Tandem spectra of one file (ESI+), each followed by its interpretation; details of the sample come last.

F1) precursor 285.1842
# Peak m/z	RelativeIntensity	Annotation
131.0856	1000	C10H11+
285.1846	655	precursor
133.1012	577	C10H13+
109.1015	537	C8H13+
239.1792	311	C18H23+ (CH2O2 lost)
163.0752	244	C10H11O2+
157.1011	223	C12H13+
143.0854	180	C11H11+
95.0859	148	C7H11+
189.0908	137	C12H13O2+ (C7H12 lost)
203.1064	135	C13H15O2+ (C6H10 lost)
183.1168	103	C14H15+
215.1066	102	C14H15O2+ (C5H10 lost)
121.1013	69	C9H13+
117.0700	68	C9H9+
67.0549	66	C5H7+
81.0705	65	C6H9+
169.1012	62	C13H13+
229.1223	48	C15H17O2+ (C4H8 lost)
145.1012	45	C11H13+
93.0703	44	C7H9+
83.0859	36
ID: The ion is C19H25O2+. tR 310 s.

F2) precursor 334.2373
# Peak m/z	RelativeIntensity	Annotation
271.2054	1000	C19H27O+ (CH5NO2 lost)
189.1274	748	C13H17O+
253.1948	670	C19H25+ (CH7NO3 lost)
299.1998	555	C20H27O2+ (H2O + NH3 lost)
109.1016	174	C8H13+
145.1009	151	C11H13+
287.2000	147	C19H27O2+ (CH5NO lost)
238.1716	147	C18H22+•
334.2390	134	precursor
269.1897	97	C19H25O+ (CH7NO2 lost)
95.0858	96	C7H11+
149.1325	93	C11H17+
175.1122	92	C12H15O+
171.1162	90	C13H15+
272.2077	83
315.1950	83
201.1280	78	C14H17O+
317.2081	77
270.1931	73
288.2040	72
316.1977	67
105.0705	66	C8H9+
ID: The ion is C20H32NO3+. tR 316 s.

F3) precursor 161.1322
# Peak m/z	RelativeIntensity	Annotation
161.1324	1000	precursor
105.0702	584	C8H9+ (C4H8 lost)
119.0857	530	C9H11+ (C3H6 lost)
148.0462	481
133.1012	314	C10H13+ (C2H4 lost)
91.0547	226	C7H7+ (C5H10 lost)
81.0704	173	C6H9+ (C6H8 lost)
157.1012	169
56.9656	157
130.0779	150
93.0703	126	C7H9+ (C5H8 lost)
139.0408	99
95.0859	82	C7H11+ (C5H6 lost)
67.0549	72	C5H7+ (C7H10 lost)
69.0706	63	C5H9+ (C7H8 lost)
79.0548	62	C6H7+ (C6H10 lost)
157.0512	51
107.0859	44	C8H11+ (C4H6 lost)
55.0550	35	C4H7+
106.0738	25
100.9914	24
117.0701	23
ID: The ion is C12H17+. tR 311 s.

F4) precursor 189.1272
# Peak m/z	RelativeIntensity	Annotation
189.1273	1000	precursor
143.0855	702	C11H11+ (C2H6O lost)
171.1167	450	C13H15+ (H2O lost)
129.0699	156	C10H9+ (C3H8O lost)
156.0933	70	C12H12+•
131.0854	59	C10H11+ (C3H6O lost)
128.0621	56
144.0889	40
142.0777	37
159.1170	35	C12H15+ (CH2O lost)
158.1096	29
119.0856	26
172.1202	25
133.1011	24
147.1168	18
91.0547	17
115.0544	16
105.0702	15
107.0855	14
ID: The ion is C13H17O+. tR 315 s.

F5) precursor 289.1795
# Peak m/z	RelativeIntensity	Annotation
191.1066	1000	C12H15O2+ (C6H10O lost)
151.0753	597	C9H11O2+
289.1796	347	precursor
177.0908	304	C11H13O2+
203.1062	194	C13H15O2+ (C5H10O lost)
271.1694	187	C18H23O2+ (H2O lost)
81.0704	142	C6H9+
95.0859	141	C7H11+
109.1013	125	C8H13+
243.2109	119
205.1223	113	C13H17O2+ (C5H8O lost)
107.0860	94	C8H11+
93.0703	86	C7H9+
215.1066	85	C14H15O2+ (C4H10O lost)
121.1015	84	C9H13+
147.1173	81	C11H15+
133.1013	72	C10H13+
189.0915	71	C12H13O2+
161.0596	69	C10H9O2+
271.2041	67
88.0762	67
175.1115	66	C12H15O+
ID: The ion is C18H25O3+. tR 314 s.

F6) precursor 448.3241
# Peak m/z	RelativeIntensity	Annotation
75.0269	1000	C3H7S+
430.3137	554	C27H44NOS+ (H2O lost)
92.0533	323	C3H10NS+
448.3246	226	precursor
339.2685	173	C24H35O+
321.2568	136	C24H33+
161.1323	124	C12H17+
175.1480	119	C13H19+
174.0946	107	C8H16NOS+
81.0704	98	C6H9+
215.1792	87	C16H23+
201.1644	82	C15H21+
147.1168	78	C11H15+
135.1169	76	C10H15+
431.3165	65
149.1323	58	C11H17+
121.1014	52	C9H13+
133.1013	51	C10H13+
107.0859	49	C8H11+
119.0855	49	C9H11+
400.3212	47	C26H42NO2+ (CH4S lost)
95.0860	47	C7H11+
ID: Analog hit: Met-CDCA | CSCCC(NC(=O)CCC(C)C1CCC2C3C(O)CC4CC(O)CCC4(C)C3CCC12C)C(=O)O | [M+H-H2O]+ | delta -58.0055 | -C2H2O2. That gives C27H46NO2S+. The formula is firmer than the structure. tR 319 s.

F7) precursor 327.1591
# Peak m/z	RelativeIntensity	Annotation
299.1640	1000	C19H23O3+ (CO lost)
281.1535	621	C19H21O2+ (CH2O2 lost)
327.1587	564	precursor
239.1065	274	C16H15O2+ (C4H8O2 lost)
56.9656	176
283.1687	152	C19H23O2+ (CO2 lost)
267.1736	113
202.0829	99
95.0859	94	C7H11+
300.1675	93
187.1118	88	C13H15O+
157.1014	79	C12H13+
309.2556	73
241.1226	68	C16H17O2+ (C4H6O2 lost)
225.1264	67
98.9841	67
211.1116	67	C15H15O+
257.1191	61
145.1010	55	C11H13+
83.0860	54	C6H11+
133.1010	52	C10H13+
81.0705	49	C6H9+
ID: The ion is C20H23O4+. tR 319 s.

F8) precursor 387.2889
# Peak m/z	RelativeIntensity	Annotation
369.2786	1000	C25H37O2+ (H2O lost)
159.1169	490	C12H15+
147.1168	424	C11H15+
161.1327	375	C12H17+
387.2889	323	precursor
337.2517	317	C24H33O+ (CH6O2 lost)
81.0704	270	C6H9+
149.0960	262	C10H13O+
133.1013	257	C10H13+
173.1320	250	C13H17+
135.1166	238	C10H15+
121.1012	229	C9H13+
115.0756	227	C6H11O2+
213.1634	225	C16H21+
145.1013	224	C11H13+
105.0703	224	C8H9+
119.0856	208	C9H11+
95.0859	197	C7H11+
370.2822	190
107.0861	177	C8H11+
355.2611	172
199.1483	163	C15H19+
ID: The ion is C25H39O3+. Likely class: Steroids and steroid derivatives. tR 318 s.

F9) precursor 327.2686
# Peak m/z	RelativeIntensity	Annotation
215.1792	1000	C16H23+
327.2679	903	precursor
309.2572	383	C23H33+ (H2O lost)
202.0841	274
161.1327	216	C12H17+
147.1169	184	C11H15+
298.1307	179
95.0859	161	C7H11+
107.0858	161	C8H11+
201.1637	157	C15H21+
81.0704	117	C6H9+
145.1010	108	C11H13+
149.1327	104	C11H17+
148.0732	101
133.1012	100	C10H13+
119.0858	99	C9H11+
121.1010	98	C9H13+
93.0702	97	C7H9+
105.0702	94	C8H9+
159.1169	91	C12H15+
187.1473	85
109.1013	82	C8H13+
ID: The ion is C23H35O+. Likely class: Steroids and steroid derivatives. tR 310 s.
Possible structures for C23H34O [M+H]+ (probability): C=C1C=CCC23CCC4C(CCC5CC(O)CCC54C)C2CCC13: 7% | C#CC(C)C1CCC2C3CC=C4CC(O)CCC4(C)C3CCC12C: 6% | CC1CC(O)CC2CCC3=C4CCC5CCCCC5C4=CCC3C12: 3% | something else: 84%

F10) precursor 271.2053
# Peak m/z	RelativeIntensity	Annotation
253.1948	1000	C19H25+ (H2O lost)
238.1713	978	C18H22+•
189.1272	565	C13H17O+ (C6H10 lost)
109.1015	483	C8H13+
271.2066	321	precursor
171.1165	260	C13H15+
149.0963	254	C10H13O+
95.0860	253	C7H11+
223.1480	247	C17H19+ (C2H8O lost)
175.1119	240	C12H15O+ (C7H12 lost)
224.2366	230
157.1010	215	C12H13+
131.0855	205	C10H11+
197.1328	201	C15H17+ (C4H10O lost)
225.1634	173	C17H21+ (C2H6O lost)
183.1163	158	C14H15+ (C5H12O lost)
201.1274	156	C14H17O+ (C5H10 lost)
119.0858	136	C9H11+
81.0703	119	C6H9+
143.0855	118	C11H11+
129.0697	113	C10H9+
169.1011	108	C13H13+
ID: The ion is C19H27O+. Possibly formed in the source. tR 314 s.

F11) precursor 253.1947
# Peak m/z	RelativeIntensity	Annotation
253.1948	1000	precursor
238.1714	980	C18H22+•
223.1480	291	C17H19+ (C2H6 lost)
131.0854	163	C10H11+
197.1324	162	C15H17+ (C4H8 lost)
171.1169	135	C13H15+ (C6H10 lost)
183.1169	130	C14H15+ (C5H10 lost)
157.1011	94	C12H13+ (C7H12 lost)
225.1637	90	C17H21+ (C2H4 lost)
239.1750	86
143.0856	68	C11H11+
95.0860	67	C7H11+
211.1475	67	C16H19+ (C3H6 lost)
109.1014	64	C8H13+
155.0855	59	C12H11+ (C7H14 lost)
81.0705	49	C6H9+
159.1167	48	C12H15+ (C7H10 lost)
129.0699	47	C10H9+
169.1013	47	C13H13+ (C6H12 lost)
145.1010	42	C11H13+
185.1323	38
119.0857	32
ID: The ion is C19H25+. Possibly formed in the source. tR 315 s.

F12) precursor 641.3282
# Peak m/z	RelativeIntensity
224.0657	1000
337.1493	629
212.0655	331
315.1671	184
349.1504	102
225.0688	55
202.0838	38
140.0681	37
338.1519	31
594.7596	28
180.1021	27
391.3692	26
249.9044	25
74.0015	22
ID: Not annotated. tR 310 s.

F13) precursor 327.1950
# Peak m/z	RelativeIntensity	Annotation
267.1742	1000	C19H23O+ (C2H4O2 lost)
187.1118	704	C13H15O+
225.1273	423	C16H17O+
161.1323	309	C12H17+
327.1946	286	precursor
309.2578	271
147.1167	187	C11H15+
56.9656	147
201.1635	120	C15H21+
149.1326	117	C11H17+
215.1790	104	C16H23+
268.1775	99
224.1193	98
133.1015	90	C10H13+
95.0859	90	C7H11+
107.0858	84	C8H11+
119.0855	72	C9H11+
109.1013	71	C8H13+
183.0804	71	C13H11O+
213.1634	68	C16H21+
159.1163	64	C12H15+
81.0704	61	C6H9+
ID: The ion is C21H27O3+. tR 315 s.
Possible structures (probability): COC(=O)C1(C)CCCC2(C)C1=CC(=O)c1cc(C(C)C)ccc12 as [M+H]+: 19% | COC(=O)C1(C)CCCC2(C)c3ccc(C(C)C)cc3C(=O)C(O)C12 as [M+H-H2O]+: 13% | something else: 68%

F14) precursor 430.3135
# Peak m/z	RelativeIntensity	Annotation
75.0269	1000	C3H7S+
430.3138	394	precursor
92.0534	343	C3H10NS+
161.1326	187	C12H17+
81.0704	152	C6H9+
95.0859	133	C7H11+
135.1169	129	C10H15+
175.1480	121	C13H19+
339.2677	111	C24H35O+ (C3H9NS lost)
382.3104	104	C26H40NO+ (CH4S lost)
147.1167	91	C11H15+
149.1327	90	C11H17+
321.2572	87	C24H33+
133.1013	84	C10H13+
93.0704	81	C7H9+
201.1634	81	C15H21+
107.0858	79	C8H11+
215.1797	75	C16H23+
105.0703	75	C8H9+
174.0950	74	C8H16NOS+
159.1171	71	C12H15+
185.1331	69	C14H17+
ID: Ion formula probably C27H44NOS+. tR 319 s.

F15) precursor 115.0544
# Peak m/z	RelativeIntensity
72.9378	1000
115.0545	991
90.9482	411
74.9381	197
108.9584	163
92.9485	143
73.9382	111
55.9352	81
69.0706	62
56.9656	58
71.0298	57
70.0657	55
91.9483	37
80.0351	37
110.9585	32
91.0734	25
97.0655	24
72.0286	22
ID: No confident match or formula. tR 313 s.

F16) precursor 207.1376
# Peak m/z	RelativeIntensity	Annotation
147.1168	1000	C11H15+ (C2H4O2 lost)
207.1380	202	precursor
189.1272	163	C13H17O+ (H2O lost)
119.0857	160	C9H11+ (C4H8O2 lost)
105.0703	143	C8H9+
161.1325	131	C12H17+ (CH2O2 lost)
93.0703	119	C7H9+
133.1012	99	C10H13+ (C3H6O2 lost)
145.1014	92	C11H13+ (C2H6O2 lost)
107.0860	89	C8H11+
171.1168	75	C13H15+ (2 H2O lost)
81.0704	56	C6H9+
55.0550	51	C4H7+
56.9656	51
91.0546	45	C7H7+
147.0805	42	C10H11O+ (C3H8O lost)
148.1198	41
99.0444	39
69.0706	30
95.0861	30
101.0603	30
143.0856	28
ID: The ion is C13H19O2+. tR 309 s.

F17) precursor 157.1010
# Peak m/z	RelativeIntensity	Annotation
157.1011	1000	precursor
129.0699	502	C10H9+ (C2H4 lost)
142.0777	441	C11H10+•
115.0542	56	C9H7+ (C3H6 lost)
141.0698	44	C11H9+ (CH4 lost)
128.0623	40
115.9644	40
130.0732	24
133.9750	17
117.0702	17
91.0545	17
79.0547	15
74.9381	15
143.0813	13
56.9656	12
ID: The ion is C12H13+. tR 312 s.

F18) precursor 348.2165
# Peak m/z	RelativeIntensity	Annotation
285.1848	1000	C19H25O2+ (CH5NO2 lost)
203.1066	590	C13H15O2+
109.1015	265	C8H13+
239.1796	150	C18H23+
189.0909	120	C12H13O2+
348.2195	104	precursor
157.1012	96	C12H13+
286.1880	86
215.1069	69	C14H15O2+
163.0750	56	C10H11O2+
95.0859	46	C7H11+
143.0854	40	C11H11+
133.1012	35
331.1891	32
119.0853	27
204.1104	24
159.1172	24
229.1218	23
263.1203	23
107.0860	22
267.1744	22
81.0704	22
ID: Ion C20H30NO4+, likely [M+NH4]+ of C20H26O4; structure open. Likely class: Prenol lipids. tR 312 s.
Possible structures for C20H26O4 [M+NH4]+ (probability): CC(C(=O)O)c1ccc2c(c1)CCC1C(C)(C(=O)O)CCCC21C: 36% | something else: 64%

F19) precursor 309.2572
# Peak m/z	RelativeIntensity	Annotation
309.2577	1000	precursor
145.1012	207	C11H13+
107.0859	143	C8H11+
199.1483	139	C15H19+
149.1326	137	C11H17+
213.1641	133	C16H21+ (C7H12 lost)
95.0862	114	C7H11+
147.1165	110	C11H15+
93.0702	101	C7H9+
201.1640	94	C15H21+
161.1319	91	C12H17+
81.0706	86	C6H9+
133.1010	85	C10H13+
109.1015	84	C8H13+
121.1012	81	C9H13+
291.1949	75
159.1167	70	C12H15+
105.0705	63	C8H9+
91.0550	58	C7H7+
187.1472	54
157.1010	53	C12H13+
67.0551	51	C5H7+
ID: The ion is C23H33+. Another ion of the same compound would help confirm this. tR 314 s.

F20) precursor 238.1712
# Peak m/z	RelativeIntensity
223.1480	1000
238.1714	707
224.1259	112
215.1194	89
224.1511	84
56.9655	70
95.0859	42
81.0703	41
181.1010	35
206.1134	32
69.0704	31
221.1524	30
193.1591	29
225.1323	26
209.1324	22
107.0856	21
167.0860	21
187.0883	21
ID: Unknown. tR 316 s.

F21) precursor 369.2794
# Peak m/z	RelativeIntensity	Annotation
369.2797	1000	precursor
159.1168	290	C12H15+
161.1324	201	C12H17+
81.0704	196	C6H9+
199.1485	160	C15H19+
95.0859	144	C7H11+
147.1168	142	C11H15+
119.0855	134	C9H11+
213.1630	126
173.1320	123	C13H17+
145.1012	115	C11H13+
337.2525	115	C24H33O+ (CH4O lost)
105.0702	114	C8H9+
115.0757	111	C6H11O2+
133.1010	108	C10H13+
107.0859	106	C8H11+
93.0703	96	C7H9+
121.1012	85	C9H13+
135.1168	81	C10H15+
131.0857	79	C10H11+
185.1316	79
109.1014	77	C8H13+
ID: The ion is C25H37O2+. tR 318 s.

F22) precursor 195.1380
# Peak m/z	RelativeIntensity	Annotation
135.1168	1000	C10H15+ (C2H4O2 lost)
81.0704	312	C6H9+
177.1273	312	C12H17O+ (H2O lost)
195.1380	213	precursor
107.0858	180	C8H11+ (C4H8O2 lost)
93.0703	164	C7H9+
95.0859	156	C7H11+
135.0442	134
133.1012	129	C10H13+ (C2H6O2 lost)
149.1322	105	C11H17+ (CH2O2 lost)
159.1167	99	C12H15+ (2 H2O lost)
121.1015	92	C9H13+ (C3H6O2 lost)
135.0807	51	C9H11O+ (C3H8O lost)
101.0601	51	C5H9O2+ (C7H10 lost)
136.1204	47
58.0659	46
136.0477	38
55.0550	32
121.0650	30
83.0498	30
69.0705	28
119.0856	28
ID: The ion is C12H19O2+. tR 309 s.

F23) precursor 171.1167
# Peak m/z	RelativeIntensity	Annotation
171.1167	1000	precursor
143.0854	563	C11H11+ (C2H4 lost)
129.0702	208	C10H9+ (C3H6 lost)
89.0714	185
100.1124	138
72.0452	112
148.9768	112
156.0936	110	C12H12+•
83.0862	89	C6H11+ (C7H4 lost)
55.0550	80	C4H7+
97.1013	59
128.0616	59	C10H8+•
130.9664	53
79.0549	49	C6H7+ (C7H8 lost)
107.0857	47	C8H11+ (C5H4 lost)
104.1282	40
ID: The ion is C13H15+. Possibly formed in the source. tR 318 s.

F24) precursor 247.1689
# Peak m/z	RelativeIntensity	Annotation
247.1691	1000	precursor
187.1480	437	C14H19+ (C2H4O2 lost)
119.0857	361	C9H11+
105.0702	356	C8H9+
147.1167	321	C11H15+
211.1479	263	C16H19+ (2 H2O lost)
133.1012	229	C10H13+
229.1586	176	C16H21O+ (H2O lost)
81.0704	175	C6H9+
145.1011	168	C11H13+
95.0859	166	C7H11+
169.1010	142	C13H13+ (C3H10O2 lost)
159.1167	119	C12H15+ (C4H8O2 lost)
101.0601	119	C5H9O2+
131.0856	93	C10H11+
185.1325	93	C14H17+ (C2H6O2 lost)
107.0857	92	C8H11+
55.0550	88	C4H7+
93.0703	86	C7H9+
191.1067	69	C12H15O2+ (C4H8 lost)
201.1636	67	C15H21+ (CH2O2 lost)
121.1013	64	C9H13+
ID: The ion is C16H23O2+. tR 308 s.

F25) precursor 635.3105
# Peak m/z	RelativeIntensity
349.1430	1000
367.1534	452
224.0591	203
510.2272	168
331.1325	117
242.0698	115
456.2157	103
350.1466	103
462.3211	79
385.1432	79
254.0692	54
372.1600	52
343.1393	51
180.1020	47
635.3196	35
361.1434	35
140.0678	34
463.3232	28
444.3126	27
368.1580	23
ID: No confident match or formula. tR 310 s.

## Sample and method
Organism or sample type: Rattus norvegicus
Acquired on: Q Exactive
Material: feces
Strain: Sprague Dawley
Time: time point 2
Treatment: prebiotic diet (GOS and polydextrose)
Extract: methanol-water methanol-water (1:1)
Latitude and longitude as deposited: 42.06 N, 87.67 W
Method: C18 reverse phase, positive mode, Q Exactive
Study: ONR Primary - Stool and Plasma
Repository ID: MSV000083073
